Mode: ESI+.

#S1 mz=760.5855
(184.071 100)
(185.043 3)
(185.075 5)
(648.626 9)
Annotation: PC 34:1, C42H82NO8P, [M+H]+; phosphatidylcholine by its class-specific fragments. It comes off at 4.8 min. CE 20.

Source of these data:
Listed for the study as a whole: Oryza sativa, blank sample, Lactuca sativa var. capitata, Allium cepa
MS platform: Waters Xevo G2 Q-Tof
Sample: organism: Allium cepa; tissue: bulb
Title: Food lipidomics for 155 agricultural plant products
